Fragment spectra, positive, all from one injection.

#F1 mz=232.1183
83.049 470 C5H7O+
84.045 967 C4H6NO+
85.029 486 C4H5O2+
95.049 441 C6H7O+
97.028 392 C5H5O2+
98.060 631 C5H8NO+
110.060 379 C6H8NO+
111.044 954 C6H7O2+
126.055 936 C6H8NO2+
128.071 488 C6H10NO2+
138.055 427 C7H8NO2+ (loss of C3H10O3)
140.071 999 C7H10NO2+ (loss of C3H8O3)
154.086 406 C8H12NO2+ (loss of C2H6O3)
155.071 463 C8H11O3+ (loss of C2H7NO2)
182.082 477 C9H12NO3+ (loss of CH6O2)
196.097 419 C10H14NO3+ (loss of 2 H2O)
214.107 708 C10H16NO4+ (loss of H2O)
232.115 693
ID: Composition C10H18NO5+; not identified further. Estimated probability 1.00. Observed at 62 s.

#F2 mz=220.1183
82.065 108 C5H8N+
83.049 322 C5H7O+
84.045 314 C4H6NO+
85.029 408 C4H5O2+
86.060 147 C4H8NO+
98.060 76 C5H8NO+
110.060 346 C6H8NO+
111.044 678 C6H7O2+
114.055 84 C5H8NO2+
126.055 460 C6H8NO2+ (loss of C3H10O3)
128.071 999 C6H10NO2+ (loss of C3H8O3)
129.055 152 C6H9O3+ (loss of C3H9NO2)
142.087 134 C7H12NO2+ (loss of C2H6O3)
146.081 172 C6H12NO3+ (loss of C3H6O2)
152.071 190 C8H10NO2+ (loss of CH8O3)
170.081 939 C8H12NO3+ (loss of CH6O2)
188.092 516 C8H14NO4+ (loss of CH4O)
202.108 168 C9H16NO4+ (loss of H2O)
ID: Composition C9H18NO5+; not identified further. Class: Organooxygen compounds. Estimated probability 1.00. Observed at 62 s.

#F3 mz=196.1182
75.044 192 C3H7O2+
85.029 198 C4H5O2+
87.044 999 C4H7O2+
97.028 74 C5H5O2+ (loss of C2H13NO3)
99.044 95 C5H7O2+ (loss of C2H11NO3)
101.060 201 C5H9O2+ (loss of C2H9NO3)
115.039 105 C5H7O3+ (loss of C2H11NO2)
129.055 224 C6H9O3+ (loss of CH9NO2)
147.065 285 C6H11O4+ (loss of CH7NO)
178.086 67
ID: Ion C7H18NO5+, likely [M+NH4]+ of C7H14O5; structure open. Estimated probability 0.96. Observed at 63 s.
Chance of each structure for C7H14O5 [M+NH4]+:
2-(dimethoxymethyl)oxolane-3,4-diol, COC(OC)C1OCC(O)C1O (0.04)
5-(hydroxymethyl)-2,4-dimethoxyoxolan-3-ol, COC1OC(CO)C(OC)C1O (0.03)
2-(hydroxymethyl)-4,5-dimethoxyoxolan-3-ol, COC1OC(CO)C(O)C1OC (0.03)
none of these (0.90)

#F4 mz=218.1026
84.045 461 C4H6NO+
85.029 275 C4H5O2+
96.045 118 C5H6NO+
97.028 136 C5H5O2+
98.060 463 C5H8NO+
111.044 240 C6H7O2+
114.055 132 C5H8NO2+
126.055 999 C6H8NO2+ (loss of C3H8O3)
138.055 583 C7H8NO2+ (loss of C2H8O3)
140.071 507 C7H10NO2+ (loss of C2H6O3)
141.055 131 C7H9O3+ (loss of C2H7NO2)
144.066 244 C6H10NO3+ (loss of C3H6O2)
158.081 332 C7H12NO3+ (loss of C2H4O2)
168.066 319 C8H10NO3+ (loss of CH6O2)
174.055 114
182.081 155 C9H12NO3+ (loss of 2 H2O)
186.076 217 C8H12NO4+ (loss of CH4O)
200.092 200 C9H14NO4+ (loss of H2O)
ID: Composition C9H16NO5+; not identified further. Estimated probability 1.00. Observed at 63 s.

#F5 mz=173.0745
117.012 171 C3H5N2OS+ (loss of C4H8)
145.043 626 C5H9N2OS+ (loss of C2H4)
173.075 999 C7H13N2OS+ precursor
ID: Composition C7H13N2OS+; not identified further. Estimated probability 1.00. Observed at 64 s.

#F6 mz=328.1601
75.044 310 C3H7O2+
83.049 221 C5H7O+
85.029 589 C4H5O2+
87.044 819 C4H7O2+
97.029 999 C5H5O2+
99.044 316 C5H7O2+
101.060 213 C5H9O2+
111.044 450 C6H7O2+
115.039 581 C5H7O3+
127.039 270 C6H7O3+
129.055 355 C6H9O3+
131.070 155 C6H11O3+
133.050 255 C5H9O4+
139.039 201 C7H7O3+
147.065 183 C6H11O4+
169.050 370 C8H9O4+
211.060 272 C10H11O5+
225.076 275 C11H13O5+
ID: Ion C12H26NO9+, likely [M+NH4]+ of C12H22O9; structure open. Class: Organooxygen compounds. Estimated probability 0.98. Observed at 64 s.

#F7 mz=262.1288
83.049 377 C5H7O+
84.045 272 C4H6NO+
85.029 362 C4H5O2+
95.049 364 C6H7O+
98.060 334 C5H8NO+
111.044 369 C6H7O2+
124.076 267 C7H10NO+
126.055 999 C6H8NO2+
130.086 319 C6H12NO2+
142.050 591 C6H8NO3+
152.071 390 C8H10NO2+
168.065 439 C8H10NO3+ (loss of C3H10O3)
170.081 461 C8H12NO3+ (loss of C3H8O3)
184.097 441 C9H14NO3+ (loss of C2H6O3)
216.103 325
220.119 262 C9H18NO5+ (loss of C2H2O)
244.118 541 C11H18NO5+ (loss of H2O)
244.141 344
ID: Composition C11H20NO6+; not identified further. Estimated probability 0.99. Observed at 64 s.

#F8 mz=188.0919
82.065 75 C5H8N+
83.049 278 C5H7O+
84.045 790 C4H6NO+
85.029 332 C4H5O2+
86.060 179 C4H8NO+
96.044 86 C5H6NO+ (loss of C3H8O3)
110.060 178 C6H8NO+ (loss of C2H6O3)
111.044 501 C6H7O2+ (loss of C2H7NO2)
114.055 214 C5H8NO2+ (loss of C3H6O2)
126.055 489 C6H8NO2+ (loss of C2H6O2)
128.071 999 C6H10NO2+ (loss of C2H4O2)
129.055 128 C6H9O3+ (loss of C2H5NO)
142.086 72 C7H12NO2+ (loss of CH2O2)
146.081 428 C6H12NO3+ (loss of C2H2O)
152.071 120 C8H10NO2+ (loss of 2 H2O)
156.066 160 C7H10NO3+ (loss of CH4O)
170.081 348 C8H12NO3+ (loss of H2O)
188.092 240 C8H14NO4+ precursor
ID: Composition C8H14NO4+; not identified further. Class: Organooxygen compounds. Possibly formed in the source. Estimated probability 1.00. Observed at 65 s.

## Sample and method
Source given for the study: environmental samples
MS platform: Q Exactive
Study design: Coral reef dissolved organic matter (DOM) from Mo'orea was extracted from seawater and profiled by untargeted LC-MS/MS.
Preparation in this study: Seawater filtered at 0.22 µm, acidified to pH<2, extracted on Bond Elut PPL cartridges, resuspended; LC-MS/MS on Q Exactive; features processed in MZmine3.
Material: seawater DOM (PPL extract)
Setting: coral reef, Mo'orea
Method: Q Exactive LC-MS/MS, PPL extract
Project: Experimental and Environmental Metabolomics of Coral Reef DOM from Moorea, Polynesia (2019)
